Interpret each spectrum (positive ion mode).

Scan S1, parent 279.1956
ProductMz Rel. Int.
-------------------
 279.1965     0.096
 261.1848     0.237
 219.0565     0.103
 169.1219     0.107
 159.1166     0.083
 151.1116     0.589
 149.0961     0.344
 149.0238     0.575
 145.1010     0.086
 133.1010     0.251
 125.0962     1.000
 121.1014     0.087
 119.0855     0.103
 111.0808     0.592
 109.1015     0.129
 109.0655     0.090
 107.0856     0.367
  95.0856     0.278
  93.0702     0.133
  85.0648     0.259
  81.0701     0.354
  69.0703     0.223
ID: The ion is C17H27O3+. Estimated probability 1.00. Elutes at 6.5 min.
Peak assignments: 279.1965 C17H27O3+ (precursor) | 261.1848 C17H25O2+ loss of H2O | 169.1219 C10H17O2+ loss of C7H10O | 159.1166 C12H15+ loss of C5H12O3 | 151.1116 C10H15O+ loss of C7H12O2 | 149.0961 C10H13O+ loss of C7H14O2 | 145.1010 C11H13+ loss of C6H14O3 | 119.0855 C9H11+ loss of C8H16O3 | 111.0808 C7H11O+ loss of C10H16O2 | 109.1015 C8H13+ loss of C9H14O3 | 109.0655 C7H9O+ loss of C10H18O2 | 107.0856 C8H11+ loss of C9H16O3 | 95.0856 C7H11+ loss of C10H16O3 | 93.0702 C7H9+ loss of C10H18O3 | 85.0648 C5H9O+ loss of C12H18O2 | 81.0701 C6H9+ loss of C11H18O3 | 69.0703 C5H9+

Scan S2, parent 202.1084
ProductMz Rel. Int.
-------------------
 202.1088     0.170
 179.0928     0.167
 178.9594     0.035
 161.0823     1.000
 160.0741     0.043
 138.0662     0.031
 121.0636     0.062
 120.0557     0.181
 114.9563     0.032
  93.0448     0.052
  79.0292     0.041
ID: The ion is C10H12N5+. Estimated probability 1.00. Elutes at 6.4 min.
Peak assignments: 202.1088 C10H12N5+ (precursor) | 161.0823 C8H9N4+ loss of C2H3N | 120.0557 C6H6N3+ loss of C4H6N2 | 93.0448 C5H5N2+ loss of C5H7N3 | 79.0292 C4H3N2+ loss of C6H9N3

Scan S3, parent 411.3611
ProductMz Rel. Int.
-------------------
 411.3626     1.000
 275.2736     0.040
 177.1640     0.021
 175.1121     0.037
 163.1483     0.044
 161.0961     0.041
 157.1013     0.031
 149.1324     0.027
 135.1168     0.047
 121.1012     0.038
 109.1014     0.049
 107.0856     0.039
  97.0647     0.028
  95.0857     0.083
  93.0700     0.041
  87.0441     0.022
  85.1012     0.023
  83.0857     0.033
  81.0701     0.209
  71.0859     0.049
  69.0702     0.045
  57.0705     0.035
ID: Ion C29H47O+, likely [M+H]+ of C29H46O; structure open. Estimated probability 0.84. Elutes at 7.3 min.
Peak assignments: 411.3626 C29H47O+ (precursor) | 275.2736 C20H35+ loss of C9H12O | 177.1640 C13H21+ | 175.1121 C12H15O+ | 163.1483 C12H19+ | 161.0961 C11H13O+ | 157.1013 C12H13+ | 149.1324 C11H17+ | 135.1168 C10H15+ | 109.1014 C8H13+ | 107.0856 C8H11+ | 97.0647 C6H9O+ | 95.0857 C7H11+ | 93.0700 C7H9+ | 85.1012 C6H13+ | 83.0857 C6H11+ | 81.0701 C6H9+ | 71.0859 C5H11+ | 69.0702 C5H9+ | 57.0705 C4H9+
Chance of each structure for C29H46O [M+H]+: Stigmasta-3,5-dien-7-one, CCC(CCC(C)C1CCC2C3C(=O)C=C4C=CCCC4(C)C3CCC12C)C(C)C 0.07 | CCC(CCC(C)C1CCC2C3CC=C4CC(=O)C=CC4(C)C3CCC12C)C(C)C 0.05 | 2,4-Methylene cholesterol, C=C1CC2(C)C(=CCC3C2CCC2(C)C(C(C)CCCC(C)C)CCC32)C(=C)C1O 0.04 | none of these 0.84

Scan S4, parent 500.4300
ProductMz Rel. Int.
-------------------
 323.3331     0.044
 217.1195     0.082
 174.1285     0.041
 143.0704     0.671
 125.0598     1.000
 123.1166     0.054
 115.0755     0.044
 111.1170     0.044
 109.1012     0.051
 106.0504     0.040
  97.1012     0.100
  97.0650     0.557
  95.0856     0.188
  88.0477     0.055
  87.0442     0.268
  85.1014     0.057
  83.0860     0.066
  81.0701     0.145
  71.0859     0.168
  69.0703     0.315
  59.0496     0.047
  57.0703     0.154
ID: Ion C29H58NO5+; neutral C29H54O5, RDBE 3; structure open. Elutes at 6.5 min.
Peak assignments: 174.1285 C12H16N+ | 143.0704 C7H11O3+ | 125.0598 C7H9O2+ | 123.1166 C9H15+ | 115.0755 C6H11O2+ | 111.1170 C8H15+ | 109.1012 C8H13+ | 97.1012 C7H13+ | 97.0650 C6H9O+ | 95.0856 C7H11+ | 87.0442 C4H7O2+ | 85.1014 C6H13+ | 83.0860 C6H11+ | 81.0701 C6H9+ | 71.0859 C5H11+ | 69.0703 C5H9+ | 59.0496 C3H7O+ | 57.0703 C4H9+

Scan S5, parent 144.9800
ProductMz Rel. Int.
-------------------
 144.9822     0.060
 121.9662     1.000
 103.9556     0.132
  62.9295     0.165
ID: No annotation. Elutes at 6.7 min.

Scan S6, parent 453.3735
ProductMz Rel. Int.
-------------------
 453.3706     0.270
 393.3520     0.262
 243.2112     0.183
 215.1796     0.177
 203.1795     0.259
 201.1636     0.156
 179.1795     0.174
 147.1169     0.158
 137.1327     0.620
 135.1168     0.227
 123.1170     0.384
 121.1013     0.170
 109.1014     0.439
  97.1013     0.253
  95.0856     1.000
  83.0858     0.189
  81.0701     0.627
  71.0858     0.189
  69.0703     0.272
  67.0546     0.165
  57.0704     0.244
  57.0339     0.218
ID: The ion is C31H49O2+. Estimated probability 1.00. Elutes at 6.4 min.
Peak assignments: 453.3706 C31H49O2+ (precursor) | 393.3520 C29H45+ loss of C2H4O2 | 243.2112 C18H27+ | 215.1796 C16H23+ | 203.1795 C15H23+ | 201.1636 C15H21+ | 179.1795 C13H23+ | 147.1169 C11H15+ | 137.1327 C10H17+ | 135.1168 C10H15+ | 123.1170 C9H15+ | 109.1014 C8H13+ | 97.1013 C7H13+ | 95.0856 C7H11+ | 83.0858 C6H11+ | 81.0701 C6H9+ | 71.0858 C5H11+ | 69.0703 C5H9+ | 67.0546 C5H7+ | 57.0704 C4H9+ | 57.0339 C3H5O+

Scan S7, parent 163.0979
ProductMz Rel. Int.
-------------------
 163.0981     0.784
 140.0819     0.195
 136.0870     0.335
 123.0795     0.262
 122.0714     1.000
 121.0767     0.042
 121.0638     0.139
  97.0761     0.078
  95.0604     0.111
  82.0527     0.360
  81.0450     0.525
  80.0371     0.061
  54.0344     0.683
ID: The ion is C8H11N4+. Estimated probability 1.00. Elutes at 6.4 min.
Peak assignments: 163.0981 C8H11N4+ (precursor) | 136.0870 C7H10N3+ loss of HCN | 122.0714 C6H8N3+ loss of C2H3N | 121.0767 C7H9N2+ loss of CH2N2 | 121.0638 C6H7N3+• | 97.0761 C5H9N2+ loss of C3H2N2 | 95.0604 C5H7N2+ loss of C3H4N2 | 81.0450 C4H5N2+ loss of C4H6N2 | 54.0344 C3H4N+ loss of C5H7N3

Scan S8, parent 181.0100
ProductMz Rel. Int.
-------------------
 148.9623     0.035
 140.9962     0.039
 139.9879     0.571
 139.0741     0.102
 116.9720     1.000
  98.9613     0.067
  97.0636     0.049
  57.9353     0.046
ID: Unassigned. Elutes at 6.3 min.

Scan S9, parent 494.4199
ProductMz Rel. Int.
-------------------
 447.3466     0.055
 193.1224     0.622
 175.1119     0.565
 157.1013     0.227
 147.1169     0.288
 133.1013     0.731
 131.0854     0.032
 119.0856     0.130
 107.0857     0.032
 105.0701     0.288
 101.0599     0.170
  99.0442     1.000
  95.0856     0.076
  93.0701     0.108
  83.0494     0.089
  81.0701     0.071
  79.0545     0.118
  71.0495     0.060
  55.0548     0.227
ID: Tentative composition C30H56NO4+. Estimated probability 0.88. Elutes at 6.5 min.
Peak assignments: 193.1224 C12H17O2+ | 175.1119 C12H15O+ | 157.1013 C12H13+ | 147.1169 C11H15+ | 119.0856 C9H11+ | 105.0701 C8H9+ | 101.0599 C5H9O2+ | 99.0442 C5H7O2+ | 95.0856 C7H11+ | 93.0701 C7H9+ | 83.0494 C5H7O+ | 81.0701 C6H9+ | 79.0545 C6H7+ | 71.0495 C4H7O+ | 55.0548 C4H7+

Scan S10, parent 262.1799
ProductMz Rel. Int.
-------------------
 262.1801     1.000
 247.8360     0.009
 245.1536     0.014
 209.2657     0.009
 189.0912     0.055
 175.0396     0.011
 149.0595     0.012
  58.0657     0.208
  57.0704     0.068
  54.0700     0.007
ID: The ion is C16H24NO2+. Estimated probability 1.00. Elutes at 7.2 min.
Peak assignments: 262.1801 C16H24NO2+ (precursor) | 245.1536 C16H21O2+ loss of NH3 | 189.0912 C12H13O2+ loss of C4H11N | 149.0595 C9H9O2+ loss of C7H15N | 58.0657 C3H8N+ | 57.0704 C4H9+

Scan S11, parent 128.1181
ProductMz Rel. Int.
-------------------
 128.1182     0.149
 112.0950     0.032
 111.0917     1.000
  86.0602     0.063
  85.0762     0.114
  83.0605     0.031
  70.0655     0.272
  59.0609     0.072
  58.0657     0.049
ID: The ion is C6H14N3+. Estimated probability 1.00. Elutes at 6.7 min.
Peak assignments: 128.1182 C6H14N3+ (precursor) | 111.0917 C6H11N2+ loss of NH3 | 85.0762 C4H9N2+ loss of C2H5N | 70.0655 C4H8N+ loss of C2H6N2 | 59.0609 C2H7N2+ loss of C4H7N | 58.0657 C3H8N+ loss of C3H6N2
Chance of each structure for C6H13N3 [M+H]+: 2-(2-methyl-4,5-dihydroimidazol-1-yl)ethanamine, CC1=NCCN1CCN 0.10 | none of these 0.90

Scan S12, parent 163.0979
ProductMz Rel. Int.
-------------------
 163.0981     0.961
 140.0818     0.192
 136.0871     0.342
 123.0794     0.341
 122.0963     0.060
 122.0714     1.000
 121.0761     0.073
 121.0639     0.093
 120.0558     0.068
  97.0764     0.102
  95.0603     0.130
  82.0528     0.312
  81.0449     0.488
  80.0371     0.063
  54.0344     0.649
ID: The ion is C8H11N4+. Estimated probability 1.00. Elutes at 6.8 min.
Peak assignments: 163.0981 C8H11N4+ (precursor) | 136.0871 C7H10N3+ loss of HCN | 122.0714 C6H8N3+ loss of C2H3N | 121.0761 C7H9N2+ loss of CH2N2 | 120.0558 C6H6N3+ loss of C2H5N | 97.0764 C5H9N2+ loss of C3H2N2 | 95.0603 C5H7N2+ loss of C3H4N2 | 81.0449 C4H5N2+ loss of C4H6N2 | 54.0344 C3H4N+ loss of C5H7N3

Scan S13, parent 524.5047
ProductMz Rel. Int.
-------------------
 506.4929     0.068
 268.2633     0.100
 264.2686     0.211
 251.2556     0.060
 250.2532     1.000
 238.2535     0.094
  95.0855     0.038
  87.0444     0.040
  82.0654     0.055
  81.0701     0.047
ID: Ion C33H66NO3+, likely [M+H]+ of C33H65NO3; structure open. Estimated probability 0.97. Elutes at 7.3 min.
Peak assignments: 506.4929 C33H64NO2+ loss of H2O | 268.2633 C17H34NO+ | 264.2686 C18H34N+ | 250.2532 C17H32N+ | 238.2535 C16H32N+ | 82.0654 C5H8N+ | 81.0701 C6H9+

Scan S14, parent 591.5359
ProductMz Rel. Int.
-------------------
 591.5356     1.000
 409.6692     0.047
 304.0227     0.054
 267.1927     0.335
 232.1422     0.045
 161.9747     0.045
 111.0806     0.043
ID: No annotation. Elutes at 7.5 min.

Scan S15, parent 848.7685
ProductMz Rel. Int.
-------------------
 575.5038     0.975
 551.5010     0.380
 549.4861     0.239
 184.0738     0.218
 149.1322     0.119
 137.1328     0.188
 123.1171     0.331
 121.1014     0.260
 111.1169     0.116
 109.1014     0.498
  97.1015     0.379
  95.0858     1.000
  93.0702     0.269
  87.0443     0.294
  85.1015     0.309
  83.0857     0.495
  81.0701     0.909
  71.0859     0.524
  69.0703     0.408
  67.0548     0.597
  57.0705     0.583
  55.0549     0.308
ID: Level 3: TG 50:2 | C53H98O6 | [M+NH4]+. Sum composition; the individual chains are not resolved. Elutes at 7.4 min.
Peak assignments: 575.5038 C37H67O4+ | 551.5010 C35H67O4+ | 549.4861 C35H65O4+ | 149.1322 C11H17+ | 137.1328 C10H17+ | 123.1171 C9H15+ | 111.1169 C8H15+ | 109.1014 C8H13+ | 97.1015 C7H13+ | 95.0858 C7H11+ | 93.0702 C7H9+ | 87.0443 C4H7O2+ | 85.1015 C6H13+ | 83.0857 C6H11+ | 81.0701 C6H9+ | 71.0859 C5H11+ | 69.0703 C5H9+ | 67.0548 C5H7+ | 57.0705 C4H9+ | 55.0549 C4H7+

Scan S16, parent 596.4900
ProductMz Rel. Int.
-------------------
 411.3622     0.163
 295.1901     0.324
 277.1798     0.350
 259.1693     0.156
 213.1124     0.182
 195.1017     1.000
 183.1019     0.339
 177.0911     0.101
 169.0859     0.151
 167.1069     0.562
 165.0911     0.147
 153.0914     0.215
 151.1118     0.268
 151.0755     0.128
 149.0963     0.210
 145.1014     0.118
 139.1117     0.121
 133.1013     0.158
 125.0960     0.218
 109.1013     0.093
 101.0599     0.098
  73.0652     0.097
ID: Ion C35H66NO6+, likely [M+NH4]+ of C35H62O6; structure open. Estimated probability 0.95. Elutes at 6.5 min.
Peak assignments: 295.1901 C17H27O4+ | 277.1798 C17H25O3+ | 259.1693 C17H23O2+ | 213.1124 C11H17O4+ | 195.1017 C11H15O3+ | 183.1019 C10H15O3+ | 177.0911 C11H13O2+ | 169.0859 C9H13O3+ | 167.1069 C10H15O2+ | 165.0911 C10H13O2+ | 153.0914 C9H13O2+ | 151.1118 C10H15O+ | 151.0755 C9H11O2+ | 149.0963 C10H13O+ | 145.1014 C11H13+ | 139.1117 C9H15O+ | 109.1013 C8H13+ | 101.0599 C5H9O2+ | 73.0652 C4H9O+

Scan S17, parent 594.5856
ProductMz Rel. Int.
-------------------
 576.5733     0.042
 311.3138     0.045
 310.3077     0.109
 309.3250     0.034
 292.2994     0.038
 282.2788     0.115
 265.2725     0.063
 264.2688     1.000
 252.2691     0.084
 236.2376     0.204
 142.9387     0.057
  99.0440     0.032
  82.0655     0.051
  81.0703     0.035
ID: Not annotated. Elutes at 7.1 min.

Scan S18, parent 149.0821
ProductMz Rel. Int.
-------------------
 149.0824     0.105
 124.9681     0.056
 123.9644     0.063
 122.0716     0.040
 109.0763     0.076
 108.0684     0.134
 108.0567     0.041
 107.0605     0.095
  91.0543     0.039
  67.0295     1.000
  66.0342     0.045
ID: The ion is C7H9N4+. Estimated probability 1.00. Elutes at 6.3 min.
Peak assignments: 149.0824 C7H9N4+ (precursor) | 109.0763 C6H9N2+ loss of CN2 | 108.0684 C6H8N2+• | 107.0605 C6H7N2+ loss of CH2N2 | 67.0295 C3H3N2+ loss of C4H6N2 | 66.0342 C4H4N+ loss of C3H5N3

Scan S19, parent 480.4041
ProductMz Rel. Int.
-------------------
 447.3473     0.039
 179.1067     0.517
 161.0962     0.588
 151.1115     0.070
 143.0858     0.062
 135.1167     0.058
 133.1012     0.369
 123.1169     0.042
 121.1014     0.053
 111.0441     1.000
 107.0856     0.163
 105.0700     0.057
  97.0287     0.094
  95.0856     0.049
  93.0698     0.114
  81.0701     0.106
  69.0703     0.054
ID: Ion C29H54NO4+, likely [M+NH4]+ of C29H50O4; structure open. Estimated probability 0.98. Elutes at 6.4 min.
Peak assignments: 179.1067 C11H15O2+ | 161.0962 C11H13O+ | 151.1115 C10H15O+ | 143.0858 C11H11+ | 135.1167 C10H15+ | 123.1169 C9H15+ | 111.0441 C6H7O2+ | 107.0856 C8H11+ | 105.0700 C8H9+ | 97.0287 C5H5O2+ | 95.0856 C7H11+ | 93.0698 C7H9+ | 81.0701 C6H9+ | 69.0703 C5H9+

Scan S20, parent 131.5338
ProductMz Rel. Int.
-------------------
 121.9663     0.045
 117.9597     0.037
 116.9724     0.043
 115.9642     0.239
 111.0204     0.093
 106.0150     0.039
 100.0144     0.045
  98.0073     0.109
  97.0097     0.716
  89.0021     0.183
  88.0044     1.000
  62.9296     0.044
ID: Not annotated. Elutes at 7.3 min.

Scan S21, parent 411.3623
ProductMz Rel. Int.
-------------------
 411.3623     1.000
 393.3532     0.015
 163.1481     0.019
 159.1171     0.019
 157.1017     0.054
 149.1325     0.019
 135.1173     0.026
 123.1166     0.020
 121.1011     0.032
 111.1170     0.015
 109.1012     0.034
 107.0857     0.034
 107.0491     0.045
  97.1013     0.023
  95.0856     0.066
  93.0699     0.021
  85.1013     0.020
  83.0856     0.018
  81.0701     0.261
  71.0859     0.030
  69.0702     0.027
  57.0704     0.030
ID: The ion is C29H47O+. Estimated probability 1.00. Elutes at 6.7 min.
Peak assignments: 411.3623 C29H47O+ (precursor) | 393.3532 C29H45+ loss of H2O | 163.1481 C12H19+ | 159.1171 C12H15+ | 157.1017 C12H13+ | 149.1325 C11H17+ | 135.1173 C10H15+ | 123.1166 C9H15+ | 111.1170 C8H15+ | 109.1012 C8H13+ | 107.0857 C8H11+ | 107.0491 C7H7O+ | 97.1013 C7H13+ | 95.0856 C7H11+ | 93.0699 C7H9+ | 85.1013 C6H13+ | 83.0856 C6H11+ | 81.0701 C6H9+ | 71.0859 C5H11+ | 69.0702 C5H9+ | 57.0704 C4H9+

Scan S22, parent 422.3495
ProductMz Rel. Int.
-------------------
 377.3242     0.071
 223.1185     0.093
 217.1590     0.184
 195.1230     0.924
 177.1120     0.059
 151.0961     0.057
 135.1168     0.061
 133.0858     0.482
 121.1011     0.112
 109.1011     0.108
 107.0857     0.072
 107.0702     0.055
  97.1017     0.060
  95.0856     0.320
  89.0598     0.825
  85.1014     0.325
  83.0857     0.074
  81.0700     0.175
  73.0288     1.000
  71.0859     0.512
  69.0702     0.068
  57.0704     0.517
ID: Ion C22H48NO6+, likely [M+NH4]+ of C22H44O6; structure open. Estimated probability 0.92. Elutes at 6.5 min.
Peak assignments: 223.1185 C9H19O6+ loss of C13H29N | 217.1590 C15H21O+ | 195.1230 C8H19O5+ | 151.0961 C6H15O4+ | 135.1168 C10H15+ | 109.1011 C8H13+ | 107.0857 C8H11+ | 107.0702 C4H11O3+ | 97.1017 C7H13+ | 95.0856 C7H11+ | 85.1014 C6H13+ | 83.0857 C6H11+ | 81.0700 C6H9+ | 73.0288 C3H5O2+ | 71.0859 C5H11+ | 69.0702 C5H9+ | 57.0704 C4H9+
Chance of each structure for C22H44O6 [M+NH4]+: CCCCCCCCCCCCCOCCOCCOCCOCCOC=O (in silico) 0.20 | none of these 0.80

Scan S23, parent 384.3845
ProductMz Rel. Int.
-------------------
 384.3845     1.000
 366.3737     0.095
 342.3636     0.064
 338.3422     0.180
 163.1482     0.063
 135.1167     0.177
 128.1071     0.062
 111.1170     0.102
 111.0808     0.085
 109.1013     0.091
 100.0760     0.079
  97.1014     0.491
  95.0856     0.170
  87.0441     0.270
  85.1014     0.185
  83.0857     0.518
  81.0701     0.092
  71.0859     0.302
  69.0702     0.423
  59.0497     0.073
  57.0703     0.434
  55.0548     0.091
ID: Ion C24H50NO2+, likely [M+H]+ of C24H49NO2; structure open. Estimated probability 0.80. Elutes at 6.7 min.
Peak assignments: 384.3845 C24H50NO2+ (precursor) | 366.3737 C24H48NO+ loss of H2O | 338.3422 C22H44NO+ loss of C2H6O | 163.1482 C12H19+ | 135.1167 C10H15+ | 128.1071 C7H14NO+ | 111.1170 C8H15+ | 111.0808 C7H11O+ | 109.1013 C8H13+ | 100.0760 C5H10NO+ | 97.1014 C7H13+ | 95.0856 C7H11+ | 87.0441 C4H7O2+ | 85.1014 C6H13+ | 83.0857 C6H11+ | 81.0701 C6H9+ | 71.0859 C5H11+ | 69.0702 C5H9+ | 59.0497 C3H7O+ | 57.0703 C4H9+ | 55.0548 C4H7+

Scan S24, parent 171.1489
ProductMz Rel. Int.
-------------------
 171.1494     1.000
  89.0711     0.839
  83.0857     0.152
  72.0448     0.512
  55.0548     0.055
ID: Ion C9H19N2O+, likely [M+H]+ of C9H18N2O; structure open. Estimated probability 0.90. Elutes at 6.5 min.
Peak assignments: 171.1494 C9H19N2O+ (precursor) | 89.0711 C3H9N2O+ loss of C6H10 | 83.0857 C6H11+ loss of C3H8N2O | 72.0448 C3H6NO+ loss of C6H13N | 55.0548 C4H7+ loss of C5H12N2O
Chance of each structure for C9H18N2O [M+H]+: 3-Cyclohexyl-1,1-dimethylurea, CN(C)C(=O)NC1CCCCC1 0.28 | none of these 0.72

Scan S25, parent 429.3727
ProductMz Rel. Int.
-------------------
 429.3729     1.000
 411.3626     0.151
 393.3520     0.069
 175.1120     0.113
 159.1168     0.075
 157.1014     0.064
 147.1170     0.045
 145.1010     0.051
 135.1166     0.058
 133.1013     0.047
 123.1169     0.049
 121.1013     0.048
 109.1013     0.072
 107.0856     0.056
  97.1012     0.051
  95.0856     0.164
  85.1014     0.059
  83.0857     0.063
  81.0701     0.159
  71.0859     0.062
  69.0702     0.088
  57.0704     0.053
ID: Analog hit: cholestan-6-oxo-3,5-diol (LMST01010126) | CC(C)CCCC(C)C1CCC2C3CC(=O)C4(O)CC(O)CCC4(C)C3CCC12C | [M+H-H2O]+ | delta +28.0313 | +C2H4. That gives C29H49O2+. Treat the relationship as a lead only. Elutes at 6.3 min.
Peak assignments: 429.3729 C29H49O2+ (precursor) | 411.3626 C29H47O+ loss of H2O | 393.3520 C29H45+ loss of 2 H2O | 175.1120 C12H15O+ | 159.1168 C12H15+ | 157.1014 C12H13+ | 147.1170 C11H15+ | 145.1010 C11H13+ | 135.1166 C10H15+ | 123.1169 C9H15+ | 109.1013 C8H13+ | 107.0856 C8H11+ | 97.1012 C7H13+ | 95.0856 C7H11+ | 85.1014 C6H13+ | 83.0857 C6H11+ | 81.0701 C6H9+ | 71.0859 C5H11+ | 69.0702 C5H9+ | 57.0704 C4H9+

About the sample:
Organism: Homo sapiens
Instrument: Q Exactive
Run details: method: C18 positive ESI, Q Exactive; clinical group: healthy; extract: ethanol-water (9:1); material: vagina
Dataset: Amerindians UrbanizationGradient
Tags: feces, urine, skin, urban
